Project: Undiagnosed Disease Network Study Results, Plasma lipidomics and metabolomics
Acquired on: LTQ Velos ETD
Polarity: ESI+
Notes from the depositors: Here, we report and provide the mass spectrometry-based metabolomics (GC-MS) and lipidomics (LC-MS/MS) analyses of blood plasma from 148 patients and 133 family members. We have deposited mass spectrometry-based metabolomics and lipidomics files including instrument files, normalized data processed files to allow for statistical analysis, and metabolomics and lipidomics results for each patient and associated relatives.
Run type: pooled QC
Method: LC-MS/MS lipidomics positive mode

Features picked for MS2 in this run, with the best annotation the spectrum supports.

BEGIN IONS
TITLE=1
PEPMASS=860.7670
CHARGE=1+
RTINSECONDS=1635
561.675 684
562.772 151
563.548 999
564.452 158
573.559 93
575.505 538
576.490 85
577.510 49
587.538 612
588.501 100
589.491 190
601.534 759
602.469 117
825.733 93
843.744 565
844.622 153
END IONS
Level 3: TG 51:3 | C54H98O6 | [M+NH4]+. Sum composition; the individual chains are not resolved.
Annotated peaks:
  573.559 = C39H73O2+
  575.505 = C37H67O4+
  587.538 = C39H71O3+
  588.501 = C37H66NO4+
  825.733 = C54H97O5+
  843.744 = C54H99O6+

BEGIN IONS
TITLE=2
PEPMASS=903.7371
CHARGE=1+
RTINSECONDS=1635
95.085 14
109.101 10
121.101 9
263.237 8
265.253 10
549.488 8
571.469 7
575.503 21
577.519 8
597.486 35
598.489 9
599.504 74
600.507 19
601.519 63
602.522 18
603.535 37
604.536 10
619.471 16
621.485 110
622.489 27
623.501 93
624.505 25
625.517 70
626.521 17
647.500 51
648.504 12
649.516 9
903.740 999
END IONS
C57H100NaO6+; most likely C57H100O6 as [M+Na]+. No structure assigned.
Annotated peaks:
  95.085 = C7H11+
  109.101 = C8H13+
  121.101 = C9H13+
  263.237 = C18H31O+
  265.253 = C18H33O+
  549.488 = C35H65O4+
  577.519 = C37H69O4+
  603.535 = C39H71O4+
  619.471 = C39H64NaO4+
  647.500 = C41H68NaO4+
  903.740 = C57H100NaO6+ precursor

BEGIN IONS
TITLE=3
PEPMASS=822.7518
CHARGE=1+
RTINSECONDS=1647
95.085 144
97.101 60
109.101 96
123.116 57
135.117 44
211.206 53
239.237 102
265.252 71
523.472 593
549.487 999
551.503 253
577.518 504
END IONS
Level 3: TG 48:1 | C51H96O6 | [M+NH4]+. Only the total of carbons and double bonds is known.
Annotated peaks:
  95.085 = C7H11+
  97.101 = C7H13+
  109.101 = C8H13+
  123.116 = C9H15+
  135.117 = C10H15+
  211.206 = C14H27O+
  239.237 = C16H31O+
  265.252 = C18H33O+
  523.472 = C33H63O4+
  549.487 = C35H65O4+
  551.503 = C35H67O4+
  577.518 = C37H69O4+

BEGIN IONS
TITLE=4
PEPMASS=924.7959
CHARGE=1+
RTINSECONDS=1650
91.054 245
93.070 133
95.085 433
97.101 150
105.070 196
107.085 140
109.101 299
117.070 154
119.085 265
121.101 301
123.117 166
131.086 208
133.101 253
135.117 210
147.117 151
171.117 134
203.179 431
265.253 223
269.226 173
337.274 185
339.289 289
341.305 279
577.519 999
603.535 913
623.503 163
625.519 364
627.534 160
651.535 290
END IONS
Level 3: TG 56:6 | C59H102O6 | [M+NH4]+. Only the total of carbons and double bonds is known.
Annotated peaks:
  91.054 = C7H7+
  93.070 = C7H9+
  95.085 = C7H11+
  97.101 = C7H13+
  105.070 = C8H9+
  107.085 = C8H11+
  109.101 = C8H13+
  117.070 = C9H9+
  119.085 = C9H11+
  121.101 = C9H13+
  123.117 = C9H15+
  131.086 = C10H11+
  133.101 = C10H13+
  135.117 = C10H15+
  147.117 = C11H15+
  171.117 = C13H15+
  203.179 = C15H23+
  265.253 = C18H33O+
  269.226 = C20H29+
  337.274 = C21H37O3+
  339.289 = C21H39O3+
  341.305 = C21H41O3+
  577.519 = C37H69O4+
  603.535 = C39H71O4+
  623.503 = C41H67O4+
  625.519 = C41H69O4+
  627.534 = C41H71O4+
  651.535 = C43H71O4+

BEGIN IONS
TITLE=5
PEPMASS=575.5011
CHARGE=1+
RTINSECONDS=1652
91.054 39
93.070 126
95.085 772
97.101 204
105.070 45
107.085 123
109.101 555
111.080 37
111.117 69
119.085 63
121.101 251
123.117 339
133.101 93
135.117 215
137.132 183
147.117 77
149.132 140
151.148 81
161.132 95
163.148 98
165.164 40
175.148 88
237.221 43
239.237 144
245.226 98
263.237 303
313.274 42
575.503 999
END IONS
Composition C37H67O4+; not identified further.
Annotated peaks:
  91.054 = C7H7+
  93.070 = C7H9+
  95.085 = C7H11+
  97.101 = C7H13+
  105.070 = C8H9+
  107.085 = C8H11+
  109.101 = C8H13+
  111.080 = C7H11O+
  111.117 = C8H15+
  119.085 = C9H11+
  121.101 = C9H13+
  123.117 = C9H15+
  133.101 = C10H13+
  135.117 = C10H15+
  137.132 = C10H17+
  147.117 = C11H15+
  149.132 = C11H17+
  151.148 = C11H19+
  161.132 = C12H17+
  163.148 = C12H19+
  165.164 = C12H21+
  175.148 = C13H19+
  237.221 = C16H29O+
  239.237 = C16H31O+
  245.226 = C18H29+
  263.237 = C18H31O+
  313.274 = C19H37O3+
  575.503 = C37H67O4+ precursor

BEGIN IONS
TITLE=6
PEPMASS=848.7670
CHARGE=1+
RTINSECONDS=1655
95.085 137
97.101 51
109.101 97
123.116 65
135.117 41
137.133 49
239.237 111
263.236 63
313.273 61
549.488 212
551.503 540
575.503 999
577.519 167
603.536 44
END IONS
[M+NH4]+ of TG 50:2, C53H98O6 (rule-based lipid annotation).
Annotated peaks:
  95.085 = C7H11+
  97.101 = C7H13+
  109.101 = C8H13+
  123.116 = C9H15+
  135.117 = C10H15+
  137.133 = C10H17+
  239.237 = C16H31O+
  263.236 = C18H31O+
  313.273 = C19H37O3+
  549.488 = C35H65O4+
  551.503 = C35H67O4+
  575.503 = C37H67O4+
  577.519 = C37H69O4+
  603.536 = C39H71O4+

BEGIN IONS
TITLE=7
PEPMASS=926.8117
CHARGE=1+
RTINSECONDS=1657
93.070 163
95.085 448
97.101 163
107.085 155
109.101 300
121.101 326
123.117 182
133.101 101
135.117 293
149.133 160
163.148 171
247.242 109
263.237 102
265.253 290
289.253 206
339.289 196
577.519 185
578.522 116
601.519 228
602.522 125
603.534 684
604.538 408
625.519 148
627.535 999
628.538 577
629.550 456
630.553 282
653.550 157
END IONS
[M+NH4]+ of TG 56:5, C59H104O6 (rule-based lipid annotation). Only the total of carbons and double bonds is known.
Annotated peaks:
  93.070 = C7H9+
  95.085 = C7H11+
  97.101 = C7H13+
  107.085 = C8H11+
  109.101 = C8H13+
  121.101 = C9H13+
  123.117 = C9H15+
  133.101 = C10H13+
  135.117 = C10H15+
  149.133 = C11H17+
  163.148 = C12H19+
  247.242 = C18H31+
  263.237 = C18H31O+
  265.253 = C18H33O+
  289.253 = C20H33O+
  339.289 = C21H39O3+
  577.519 = C37H69O4+
  601.519 = C39H69O4+
  603.534 = C39H71O4+
  625.519 = C41H69O4+
  627.535 = C41H71O4+
  629.550 = C41H73O4+
  653.550 = C43H73O4+

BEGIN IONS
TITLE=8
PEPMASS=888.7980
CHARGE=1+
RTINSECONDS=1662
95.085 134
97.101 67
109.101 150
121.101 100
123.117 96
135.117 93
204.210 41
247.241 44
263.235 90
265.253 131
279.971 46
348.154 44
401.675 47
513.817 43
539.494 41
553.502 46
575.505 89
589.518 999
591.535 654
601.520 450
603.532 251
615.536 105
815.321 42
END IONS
Level 3: TG 53:3 | C56H102O6 | [M+NH4]+. Only the total of carbons and double bonds is known.
Annotated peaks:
  95.085 = C7H11+
  97.101 = C7H13+
  109.101 = C8H13+
  121.101 = C9H13+
  123.117 = C9H15+
  135.117 = C10H15+
  247.241 = C18H31+
  263.235 = C18H31O+
  265.253 = C18H33O+
  575.505 = C37H67O4+
  589.518 = C38H69O4+
  591.535 = C38H71O4+
  601.520 = C39H69O4+
  603.532 = C39H71O4+
  615.536 = C40H71O4+

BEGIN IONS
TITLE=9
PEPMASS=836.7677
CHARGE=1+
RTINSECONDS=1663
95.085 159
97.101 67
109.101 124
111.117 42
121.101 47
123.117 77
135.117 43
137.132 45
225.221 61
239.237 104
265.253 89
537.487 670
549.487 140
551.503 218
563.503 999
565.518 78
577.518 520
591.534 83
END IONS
triacylglycerol; TG 49:1; C52H98O6; [M+NH4]+. Sum composition; the individual chains are not resolved.
Annotated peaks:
  95.085 = C7H11+
  97.101 = C7H13+
  109.101 = C8H13+
  111.117 = C8H15+
  121.101 = C9H13+
  123.117 = C9H15+
  135.117 = C10H15+
  137.132 = C10H17+
  225.221 = C15H29O+
  239.237 = C16H31O+
  265.253 = C18H33O+
  537.487 = C34H65O4+
  549.487 = C35H65O4+
  551.503 = C35H67O4+
  563.503 = C36H67O4+
  565.518 = C36H69O4+
  577.518 = C37H69O4+
  591.534 = C38H71O4+

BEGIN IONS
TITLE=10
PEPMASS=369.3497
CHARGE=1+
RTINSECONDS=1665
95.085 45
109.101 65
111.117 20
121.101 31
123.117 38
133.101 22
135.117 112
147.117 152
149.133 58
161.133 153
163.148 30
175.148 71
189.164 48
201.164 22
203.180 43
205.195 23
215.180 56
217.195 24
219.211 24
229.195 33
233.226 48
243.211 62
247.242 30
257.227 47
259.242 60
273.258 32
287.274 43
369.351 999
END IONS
Composition C27H45+; not identified further.
Annotated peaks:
  95.085 = C7H11+
  109.101 = C8H13+
  111.117 = C8H15+
  121.101 = C9H13+
  123.117 = C9H15+
  133.101 = C10H13+
  135.117 = C10H15+
  147.117 = C11H15+
  149.133 = C11H17+
  161.133 = C12H17+
  163.148 = C12H19+
  175.148 = C13H19+
  189.164 = C14H21+
  201.164 = C15H21+
  203.180 = C15H23+
  205.195 = C15H25+
  215.180 = C16H23+
  217.195 = C16H25+
  219.211 = C16H27+
  229.195 = C17H25+
  233.226 = C17H29+
  243.211 = C18H27+
  247.242 = C18H31+
  257.227 = C19H29+
  259.242 = C19H31+
  273.258 = C20H33+
  287.274 = C21H35+
  369.351 = C27H45+ precursor

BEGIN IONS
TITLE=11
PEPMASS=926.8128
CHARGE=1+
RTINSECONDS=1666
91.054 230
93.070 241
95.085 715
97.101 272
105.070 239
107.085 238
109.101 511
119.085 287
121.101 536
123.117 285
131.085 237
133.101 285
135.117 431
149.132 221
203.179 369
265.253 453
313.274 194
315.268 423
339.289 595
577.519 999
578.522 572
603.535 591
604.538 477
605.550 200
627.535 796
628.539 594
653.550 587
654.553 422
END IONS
Lipid: TG 56:5 (C59H104O6, [M+NH4]+). Sum composition; the individual chains are not resolved.
Annotated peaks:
  91.054 = C7H7+
  93.070 = C7H9+
  95.085 = C7H11+
  97.101 = C7H13+
  105.070 = C8H9+
  107.085 = C8H11+
  109.101 = C8H13+
  119.085 = C9H11+
  121.101 = C9H13+
  123.117 = C9H15+
  131.085 = C10H11+
  133.101 = C10H13+
  135.117 = C10H15+
  149.132 = C11H17+
  203.179 = C15H23+
  265.253 = C18H33O+
  313.274 = C19H37O3+
  315.268 = C22H35O+
  339.289 = C21H39O3+
  577.519 = C37H69O4+
  603.535 = C39H71O4+
  605.550 = C39H73O4+
  627.535 = C41H71O4+
  628.539 = C41H72O4+•
  653.550 = C43H73O4+

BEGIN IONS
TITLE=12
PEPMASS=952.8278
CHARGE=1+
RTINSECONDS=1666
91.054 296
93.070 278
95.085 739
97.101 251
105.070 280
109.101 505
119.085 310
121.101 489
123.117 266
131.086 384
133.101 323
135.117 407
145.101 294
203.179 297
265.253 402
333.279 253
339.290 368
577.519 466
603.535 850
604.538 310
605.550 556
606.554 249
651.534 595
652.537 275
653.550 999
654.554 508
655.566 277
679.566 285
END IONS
Level 3: TG 58:6 | C61H106O6 | [M+NH4]+. Only the total of carbons and double bonds is known.
Annotated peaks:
  91.054 = C7H7+
  93.070 = C7H9+
  95.085 = C7H11+
  97.101 = C7H13+
  105.070 = C8H9+
  109.101 = C8H13+
  119.085 = C9H11+
  121.101 = C9H13+
  123.117 = C9H15+
  131.086 = C10H11+
  133.101 = C10H13+
  135.117 = C10H15+
  145.101 = C11H13+
  203.179 = C15H23+
  265.253 = C18H33O+
  333.279 = C22H37O2+
  339.290 = C21H39O3+
  577.519 = C37H69O4+
  603.535 = C39H71O4+
  605.550 = C39H73O4+
  651.534 = C43H71O4+
  653.550 = C43H73O4+
  655.566 = C43H75O4+
  679.566 = C45H75O4+

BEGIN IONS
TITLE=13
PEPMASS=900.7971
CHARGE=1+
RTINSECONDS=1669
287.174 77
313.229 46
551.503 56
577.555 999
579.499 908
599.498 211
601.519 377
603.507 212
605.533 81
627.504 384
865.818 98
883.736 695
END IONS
Best ion formula, uncertain: C57H106NO6+.
Annotated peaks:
  551.503 = C35H67O4+
  577.555 = C38H73O3+
  579.499 = C36H67O5+
  601.519 = C39H69O4+

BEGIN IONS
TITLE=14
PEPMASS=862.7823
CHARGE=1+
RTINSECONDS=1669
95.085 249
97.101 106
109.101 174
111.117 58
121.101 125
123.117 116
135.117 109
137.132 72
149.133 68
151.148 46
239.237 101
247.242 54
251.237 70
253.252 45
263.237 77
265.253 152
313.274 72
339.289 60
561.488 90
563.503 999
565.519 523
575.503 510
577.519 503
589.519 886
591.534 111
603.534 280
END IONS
triacylglycerol; TG 51:2; C54H100O6; [M+NH4]+.
Annotated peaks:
  95.085 = C7H11+
  97.101 = C7H13+
  109.101 = C8H13+
  111.117 = C8H15+
  121.101 = C9H13+
  123.117 = C9H15+
  135.117 = C10H15+
  137.132 = C10H17+
  149.133 = C11H17+
  151.148 = C11H19+
  239.237 = C16H31O+
  247.242 = C18H31+
  251.237 = C17H31O+
  253.252 = C17H33O+
  263.237 = C18H31O+
  265.253 = C18H33O+
  313.274 = C19H37O3+
  339.289 = C21H39O3+
  561.488 = C36H65O4+
  563.503 = C36H67O4+
  565.519 = C36H69O4+
  575.503 = C37H67O4+
  577.519 = C37H69O4+
  589.519 = C38H69O4+
  591.534 = C38H71O4+
  603.534 = C39H71O4+

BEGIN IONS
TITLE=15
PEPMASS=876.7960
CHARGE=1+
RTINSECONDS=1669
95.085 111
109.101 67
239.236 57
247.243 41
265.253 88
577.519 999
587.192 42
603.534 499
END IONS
Level 3: TG 52:2 | C55H102O6 | [M+NH4]+. Only the total of carbons and double bonds is known.
Annotated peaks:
  95.085 = C7H11+
  109.101 = C8H13+
  239.236 = C16H31O+
  265.253 = C18H33O+
  577.519 = C37H69O4+
  603.534 = C39H71O4+

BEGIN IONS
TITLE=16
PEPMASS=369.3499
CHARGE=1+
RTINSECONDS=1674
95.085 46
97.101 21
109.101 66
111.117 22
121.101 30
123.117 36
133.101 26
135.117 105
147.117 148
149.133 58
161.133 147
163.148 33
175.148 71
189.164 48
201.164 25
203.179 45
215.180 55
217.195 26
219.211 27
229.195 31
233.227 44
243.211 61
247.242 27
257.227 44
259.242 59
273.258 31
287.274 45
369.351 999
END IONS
Composition C27H45+; not identified further.
Annotated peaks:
  95.085 = C7H11+
  97.101 = C7H13+
  109.101 = C8H13+
  111.117 = C8H15+
  121.101 = C9H13+
  123.117 = C9H15+
  133.101 = C10H13+
  135.117 = C10H15+
  147.117 = C11H15+
  149.133 = C11H17+
  161.133 = C12H17+
  163.148 = C12H19+
  175.148 = C13H19+
  189.164 = C14H21+
  201.164 = C15H21+
  203.179 = C15H23+
  215.180 = C16H23+
  217.195 = C16H25+
  219.211 = C16H27+
  229.195 = C17H25+
  233.227 = C17H29+
  243.211 = C18H27+
  247.242 = C18H31+
  257.227 = C19H29+
  259.242 = C19H31+
  273.258 = C20H33+
  287.274 = C21H35+
  369.351 = C27H45+ precursor

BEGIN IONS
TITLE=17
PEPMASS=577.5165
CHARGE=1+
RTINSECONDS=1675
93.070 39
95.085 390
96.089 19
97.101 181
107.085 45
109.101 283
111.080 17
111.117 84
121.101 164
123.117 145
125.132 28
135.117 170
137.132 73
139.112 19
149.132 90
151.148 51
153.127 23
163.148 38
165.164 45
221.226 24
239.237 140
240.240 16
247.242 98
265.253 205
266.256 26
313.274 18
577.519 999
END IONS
Composition C37H69O4+; not identified further. Class: Glycerolipids.
Annotated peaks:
  93.070 = C7H9+
  95.085 = C7H11+
  97.101 = C7H13+
  107.085 = C8H11+
  109.101 = C8H13+
  111.080 = C7H11O+
  111.117 = C8H15+
  121.101 = C9H13+
  123.117 = C9H15+
  125.132 = C9H17+
  135.117 = C10H15+
  137.132 = C10H17+
  139.112 = C9H15O+
  149.132 = C11H17+
  151.148 = C11H19+
  153.127 = C10H17O+
  163.148 = C12H19+
  165.164 = C12H21+
  221.226 = C16H29+
  239.237 = C16H31O+
  247.242 = C18H31+
  265.253 = C18H33O+
  313.274 = C19H37O3+
  577.519 = C37H69O4+ precursor

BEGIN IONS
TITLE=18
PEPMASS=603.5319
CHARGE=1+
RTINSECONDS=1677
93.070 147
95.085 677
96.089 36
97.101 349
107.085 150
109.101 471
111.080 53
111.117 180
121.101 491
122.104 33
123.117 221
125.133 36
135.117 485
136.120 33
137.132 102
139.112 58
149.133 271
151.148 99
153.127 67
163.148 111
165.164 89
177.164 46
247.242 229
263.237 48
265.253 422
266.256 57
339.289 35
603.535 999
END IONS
Composition C39H71O4+; not identified further.
Annotated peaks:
  93.070 = C7H9+
  95.085 = C7H11+
  97.101 = C7H13+
  107.085 = C8H11+
  109.101 = C8H13+
  111.080 = C7H11O+
  111.117 = C8H15+
  121.101 = C9H13+
  123.117 = C9H15+
  125.133 = C9H17+
  135.117 = C10H15+
  137.132 = C10H17+
  139.112 = C9H15O+
  149.133 = C11H17+
  151.148 = C11H19+
  153.127 = C10H17O+
  163.148 = C12H19+
  165.164 = C12H21+
  177.164 = C13H21+
  247.242 = C18H31+
  263.237 = C18H31O+
  265.253 = C18H33O+
  339.289 = C21H39O3+
  603.535 = C39H71O4+ precursor

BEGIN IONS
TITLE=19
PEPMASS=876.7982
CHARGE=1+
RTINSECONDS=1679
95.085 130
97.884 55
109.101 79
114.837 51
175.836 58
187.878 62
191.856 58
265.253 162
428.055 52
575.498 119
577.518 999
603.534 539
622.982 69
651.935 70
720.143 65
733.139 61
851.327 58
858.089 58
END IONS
Level 3: TG 52:2 | C55H102O6 | [M+NH4]+. Sum composition; the individual chains are not resolved.
Annotated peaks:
  95.085 = C7H11+
  109.101 = C8H13+
  265.253 = C18H33O+
  577.518 = C37H69O4+
  603.534 = C39H71O4+

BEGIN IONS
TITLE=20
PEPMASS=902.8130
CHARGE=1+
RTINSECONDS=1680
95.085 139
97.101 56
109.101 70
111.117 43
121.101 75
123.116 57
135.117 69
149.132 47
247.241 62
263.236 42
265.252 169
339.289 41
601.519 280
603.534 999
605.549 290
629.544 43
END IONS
Level 3: TG 54:3 | C57H104O6 | [M+NH4]+. Only the total of carbons and double bonds is known.
Annotated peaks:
  95.085 = C7H11+
  97.101 = C7H13+
  109.101 = C8H13+
  111.117 = C8H15+
  121.101 = C9H13+
  123.116 = C9H15+
  135.117 = C10H15+
  149.132 = C11H17+
  247.241 = C18H31+
  263.236 = C18H31O+
  265.252 = C18H33O+
  339.289 = C21H39O3+
  601.519 = C39H69O4+
  603.534 = C39H71O4+
  605.549 = C39H73O4+
